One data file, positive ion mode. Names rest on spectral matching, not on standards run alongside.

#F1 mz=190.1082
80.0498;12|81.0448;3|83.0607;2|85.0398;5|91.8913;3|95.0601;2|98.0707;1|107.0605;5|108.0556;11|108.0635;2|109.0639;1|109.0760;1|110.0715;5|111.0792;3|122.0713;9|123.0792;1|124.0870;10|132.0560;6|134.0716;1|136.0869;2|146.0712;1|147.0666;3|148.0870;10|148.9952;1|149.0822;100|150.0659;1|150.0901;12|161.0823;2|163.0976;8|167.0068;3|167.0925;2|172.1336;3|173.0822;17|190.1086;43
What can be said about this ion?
The ion is C9H12N5+. It comes off at 6.9 min.
Annotated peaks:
  80.0498: C5H6N+
  107.0605: C6H7N2+
  108.0556: C5H6N3+
  110.0715: C5H8N3+
  122.0713: C6H8N3+
  124.0870: C6H10N3+
  132.0560: C7H6N3+
  148.0870: C8H10N3+
  149.0822: C7H9N4+
  150.0901: C7H10N4+•
  163.0976: C8H11N4+
  173.0822: C9H9N4+
  190.1086: C9H12N5+ (precursor)

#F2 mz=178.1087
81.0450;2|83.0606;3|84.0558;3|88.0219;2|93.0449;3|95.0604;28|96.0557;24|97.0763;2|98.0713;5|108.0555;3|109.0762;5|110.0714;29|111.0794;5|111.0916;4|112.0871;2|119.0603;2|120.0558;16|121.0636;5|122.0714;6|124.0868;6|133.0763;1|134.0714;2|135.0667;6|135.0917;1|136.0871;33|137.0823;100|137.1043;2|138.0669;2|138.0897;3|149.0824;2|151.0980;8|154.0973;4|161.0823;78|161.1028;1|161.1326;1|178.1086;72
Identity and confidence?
The ion is C8H12N5+. It comes off at 6.8 min.
Annotated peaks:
  95.0604: C5H7N2+
  96.0557: C4H6N3+
  98.0713: C4H8N3+
  109.0762: C6H9N2+
  110.0714: C5H8N3+
  120.0558: C6H6N3+
  122.0714: C6H8N3+
  124.0868: C6H10N3+
  135.0667: C6H7N4+
  136.0871: C7H10N3+
  137.0823: C6H9N4+
  151.0980: C7H11N4+
  161.0823: C8H9N4+
  178.1086: C8H12N5+ (precursor)

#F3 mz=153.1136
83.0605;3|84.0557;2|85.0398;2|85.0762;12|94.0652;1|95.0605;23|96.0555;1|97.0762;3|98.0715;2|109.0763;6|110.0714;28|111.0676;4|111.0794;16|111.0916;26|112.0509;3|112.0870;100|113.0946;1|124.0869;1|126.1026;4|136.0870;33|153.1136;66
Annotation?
The ion is C7H13N4+. It comes off at 6.9 min.
Annotated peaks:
  85.0762: C4H9N2+
  95.0605: C5H7N2+
  109.0763: C6H9N2+
  110.0714: C5H8N3+
  111.0916: C6H11N2+
  112.0870: C5H10N3+
  126.1026: C6H12N3+
  136.0870: C7H10N3+
  153.1136: C7H13N4+ (precursor)

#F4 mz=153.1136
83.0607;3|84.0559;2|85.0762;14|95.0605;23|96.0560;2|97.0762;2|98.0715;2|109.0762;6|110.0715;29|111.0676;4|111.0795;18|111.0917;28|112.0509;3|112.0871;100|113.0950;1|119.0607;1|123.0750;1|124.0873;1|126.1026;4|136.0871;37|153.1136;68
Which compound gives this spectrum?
The ion is C7H13N4+. It comes off at 6.8 min.
Annotated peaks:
  85.0762: C4H9N2+
  95.0605: C5H7N2+
  109.0762: C6H9N2+
  110.0715: C5H8N3+
  111.0917: C6H11N2+
  112.0871: C5H10N3+
  136.0871: C7H10N3+
  153.1136: C7H13N4+ (precursor)

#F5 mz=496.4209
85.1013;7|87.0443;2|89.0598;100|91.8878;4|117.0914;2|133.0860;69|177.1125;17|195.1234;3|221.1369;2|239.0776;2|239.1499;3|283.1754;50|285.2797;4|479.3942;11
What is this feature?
Likely formula C26H54O7 ([M+NH4]+, ion C26H58NO7+). Likely class: Organooxygen compounds. It comes off at 6.7 min.
Annotated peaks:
  85.1013: C6H13+
  283.1754: C12H27O7+
  479.3942: C26H55O7+
Structure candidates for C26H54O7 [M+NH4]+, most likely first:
  3,6,9,12,15,18-Hexaoxadotriacontan-1-ol, CCCCCCCCCCCCCCOCCOCCOCCOCCOCCOCCO 0.30
  CCCCCCCCCCCCC(C)OCCOCCOCCOCCOCCOCCO (in silico) 0.07
  other 0.63

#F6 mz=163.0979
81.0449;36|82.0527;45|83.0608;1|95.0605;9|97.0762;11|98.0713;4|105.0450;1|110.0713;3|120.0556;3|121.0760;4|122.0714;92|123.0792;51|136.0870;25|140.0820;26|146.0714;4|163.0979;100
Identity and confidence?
The ion is C8H11N4+. It comes off at 6.8 min.
Annotated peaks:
  81.0449: C4H5N2+
  95.0605: C5H7N2+
  97.0762: C5H9N2+
  122.0714: C6H8N3+
  123.0792: C6H9N3+•
  136.0870: C7H10N3+
  146.0714: C8H8N3+
  163.0979: C8H11N4+ (precursor)

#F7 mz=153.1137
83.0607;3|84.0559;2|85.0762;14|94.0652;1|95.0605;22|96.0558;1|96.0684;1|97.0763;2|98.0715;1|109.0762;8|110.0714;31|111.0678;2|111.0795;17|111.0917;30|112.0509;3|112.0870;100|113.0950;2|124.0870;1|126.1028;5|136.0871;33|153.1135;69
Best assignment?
The ion is C7H13N4+. It comes off at 6.7 min.
Annotated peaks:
  85.0762: C4H9N2+
  95.0605: C5H7N2+
  109.0762: C6H9N2+
  110.0714: C5H8N3+
  111.0917: C6H11N2+
  112.0870: C5H10N3+
  126.1028: C6H12N3+
  136.0871: C7H10N3+
  153.1135: C7H13N4+ (precursor)

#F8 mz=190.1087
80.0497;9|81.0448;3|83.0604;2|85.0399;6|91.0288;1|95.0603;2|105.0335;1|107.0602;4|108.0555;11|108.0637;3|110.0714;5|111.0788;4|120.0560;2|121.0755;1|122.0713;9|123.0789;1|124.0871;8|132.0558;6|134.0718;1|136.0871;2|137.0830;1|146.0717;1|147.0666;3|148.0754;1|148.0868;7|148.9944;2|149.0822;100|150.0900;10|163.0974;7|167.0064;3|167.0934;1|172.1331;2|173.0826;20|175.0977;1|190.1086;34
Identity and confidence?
The ion is C9H12N5+. It comes off at 6.7 min.
Annotated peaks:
  80.0497: C5H6N+
  108.0555: C5H6N3+
  110.0714: C5H8N3+
  122.0713: C6H8N3+
  124.0871: C6H10N3+
  132.0558: C7H6N3+
  148.0868: C8H10N3+
  149.0822: C7H9N4+
  163.0974: C8H11N4+
  173.0826: C9H9N4+
  190.1086: C9H12N5+ (precursor)

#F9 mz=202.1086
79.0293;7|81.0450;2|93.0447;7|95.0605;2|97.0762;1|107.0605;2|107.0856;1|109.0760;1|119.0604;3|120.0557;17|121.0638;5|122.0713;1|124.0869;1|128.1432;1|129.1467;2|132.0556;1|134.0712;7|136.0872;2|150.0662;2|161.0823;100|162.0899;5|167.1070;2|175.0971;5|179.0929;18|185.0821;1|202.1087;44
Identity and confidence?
The ion is C10H12N5+. It comes off at 6.7 min.
Annotated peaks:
  79.0293: C4H3N2+
  93.0447: C5H5N2+
  120.0557: C6H6N3+
  134.0712: C7H8N3+
  161.0823: C8H9N4+
  175.0971: C9H11N4+
  202.1087: C10H12N5+ (precursor)

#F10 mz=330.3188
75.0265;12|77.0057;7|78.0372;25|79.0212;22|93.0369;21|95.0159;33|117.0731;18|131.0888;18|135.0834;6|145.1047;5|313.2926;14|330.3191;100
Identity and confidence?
Unassigned. It comes off at 6.8 min.

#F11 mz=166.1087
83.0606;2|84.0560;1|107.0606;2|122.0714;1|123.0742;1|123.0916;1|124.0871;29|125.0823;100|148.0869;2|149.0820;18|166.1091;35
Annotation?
The ion is C7H12N5+. It comes off at 6.9 min.
Annotated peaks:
  124.0871: C6H10N3+
  125.0823: C5H9N4+
  149.0820: C7H9N4+
  166.1091: C7H12N5+ (precursor)

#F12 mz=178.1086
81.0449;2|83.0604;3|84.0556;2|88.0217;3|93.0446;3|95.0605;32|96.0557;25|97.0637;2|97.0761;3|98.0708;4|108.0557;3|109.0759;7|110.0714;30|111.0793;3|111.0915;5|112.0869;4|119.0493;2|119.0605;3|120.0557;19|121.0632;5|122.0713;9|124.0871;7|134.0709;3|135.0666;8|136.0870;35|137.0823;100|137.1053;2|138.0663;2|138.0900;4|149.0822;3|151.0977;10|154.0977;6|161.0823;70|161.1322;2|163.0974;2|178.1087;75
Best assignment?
The ion is C8H12N5+. It comes off at 6.7 min.
Annotated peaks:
  95.0605: C5H7N2+
  96.0557: C4H6N3+
  109.0759: C6H9N2+
  110.0714: C5H8N3+
  111.0915: C6H11N2+
  112.0869: C5H10N3+
  120.0557: C6H6N3+
  122.0713: C6H8N3+
  124.0871: C6H10N3+
  135.0666: C6H7N4+
  136.0870: C7H10N3+
  137.0823: C6H9N4+
  151.0977: C7H11N4+
  161.0823: C8H9N4+
  178.1087: C8H12N5+ (precursor)

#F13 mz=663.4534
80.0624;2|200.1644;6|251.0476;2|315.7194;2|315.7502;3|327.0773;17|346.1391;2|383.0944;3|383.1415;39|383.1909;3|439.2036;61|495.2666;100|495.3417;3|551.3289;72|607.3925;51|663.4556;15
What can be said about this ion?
Putatively Tris(2,4-di-tert-butylphenyl)phosphate (C42H63O4P, [M+H]+): CC(C)(C)c1ccc(OP(=O)(Oc2ccc(C(C)(C)C)cc2C(C)(C)C)Oc2ccc(C(C)(C)C)cc2C(C)(C)C)c(C(C)(C)C)c1. (Organic phosphoric acids and derivatives). It comes off at 6.7 min.
Annotated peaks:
  383.1415: C22H24O4P+
  439.2036: C26H32O4P+
  495.2666: C30H40O4P+
  551.3289: C34H48O4P+
  607.3925: C38H56O4P+
  663.4556: C42H64O4P+ (precursor)

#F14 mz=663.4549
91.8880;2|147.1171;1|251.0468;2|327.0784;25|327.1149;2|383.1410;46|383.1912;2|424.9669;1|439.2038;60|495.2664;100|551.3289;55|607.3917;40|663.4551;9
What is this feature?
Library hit: Tris(2,4-di-tert-butylphenyl)phosphate; C42H63O4P; [M+H]+; CC(C)(C)c1ccc(OP(=O)(Oc2ccc(C(C)(C)C)cc2C(C)(C)C)Oc2ccc(C(C)(C)C)cc2C(C)(C)C)c(C(C)(C)C)c1. Class: Organic phosphoric acids and derivatives. It comes off at 6.8 min.
Annotated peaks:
  383.1410: C22H24O4P+
  439.2038: C26H32O4P+
  495.2664: C30H40O4P+
  551.3289: C34H48O4P+
  607.3917: C38H56O4P+
  663.4551: C42H64O4P+ (precursor)

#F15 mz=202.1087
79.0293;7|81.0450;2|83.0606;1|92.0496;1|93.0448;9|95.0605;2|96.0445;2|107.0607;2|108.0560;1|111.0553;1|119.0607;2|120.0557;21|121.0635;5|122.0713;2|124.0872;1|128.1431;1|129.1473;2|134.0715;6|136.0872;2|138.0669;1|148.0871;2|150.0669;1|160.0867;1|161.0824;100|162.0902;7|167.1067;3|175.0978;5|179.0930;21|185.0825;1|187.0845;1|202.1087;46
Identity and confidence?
The ion is C10H12N5+. It comes off at 6.8 min.
Annotated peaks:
  79.0293: C4H3N2+
  93.0448: C5H5N2+
  120.0557: C6H6N3+
  134.0715: C7H8N3+
  161.0824: C8H9N4+
  175.0978: C9H11N4+
  202.1087: C10H12N5+ (precursor)

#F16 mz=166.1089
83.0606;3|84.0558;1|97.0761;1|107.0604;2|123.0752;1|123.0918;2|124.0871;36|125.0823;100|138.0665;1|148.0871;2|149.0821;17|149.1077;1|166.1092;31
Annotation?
The ion is C7H12N5+. It comes off at 6.8 min.
Annotated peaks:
  124.0871: C6H10N3+
  125.0823: C5H9N4+
  149.0821: C7H9N4+
  166.1092: C7H12N5+ (precursor)

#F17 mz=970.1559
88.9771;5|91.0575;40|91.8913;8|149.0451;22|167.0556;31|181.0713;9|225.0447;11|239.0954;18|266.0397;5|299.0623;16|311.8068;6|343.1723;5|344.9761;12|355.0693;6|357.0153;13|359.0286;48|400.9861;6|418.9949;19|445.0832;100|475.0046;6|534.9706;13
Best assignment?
Unassigned. It comes off at 6.8 min.

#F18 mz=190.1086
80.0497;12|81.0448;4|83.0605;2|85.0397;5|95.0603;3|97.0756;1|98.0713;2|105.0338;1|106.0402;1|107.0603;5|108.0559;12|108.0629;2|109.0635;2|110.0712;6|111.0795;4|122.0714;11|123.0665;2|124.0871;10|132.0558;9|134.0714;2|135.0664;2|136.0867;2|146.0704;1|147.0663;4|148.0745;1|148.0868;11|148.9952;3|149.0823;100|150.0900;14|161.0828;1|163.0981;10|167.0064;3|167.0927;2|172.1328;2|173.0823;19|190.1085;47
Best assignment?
The ion is C9H12N5+. It comes off at 6.8 min.
Annotated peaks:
  80.0497: C5H6N+
  81.0448: C4H5N2+
  107.0603: C6H7N2+
  108.0559: C5H6N3+
  110.0712: C5H8N3+
  122.0714: C6H8N3+
  124.0871: C6H10N3+
  132.0558: C7H6N3+
  148.0868: C8H10N3+
  149.0823: C7H9N4+
  150.0900: C7H10N4+•
  163.0981: C8H11N4+
  173.0823: C9H9N4+
  190.1085: C9H12N5+ (precursor)

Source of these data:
Mass spectrometer: Q Exactive
Study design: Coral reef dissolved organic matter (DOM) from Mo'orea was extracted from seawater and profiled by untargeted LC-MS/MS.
Run type: blank
Method: Q Exactive LC-MS/MS, PPL extract
Study: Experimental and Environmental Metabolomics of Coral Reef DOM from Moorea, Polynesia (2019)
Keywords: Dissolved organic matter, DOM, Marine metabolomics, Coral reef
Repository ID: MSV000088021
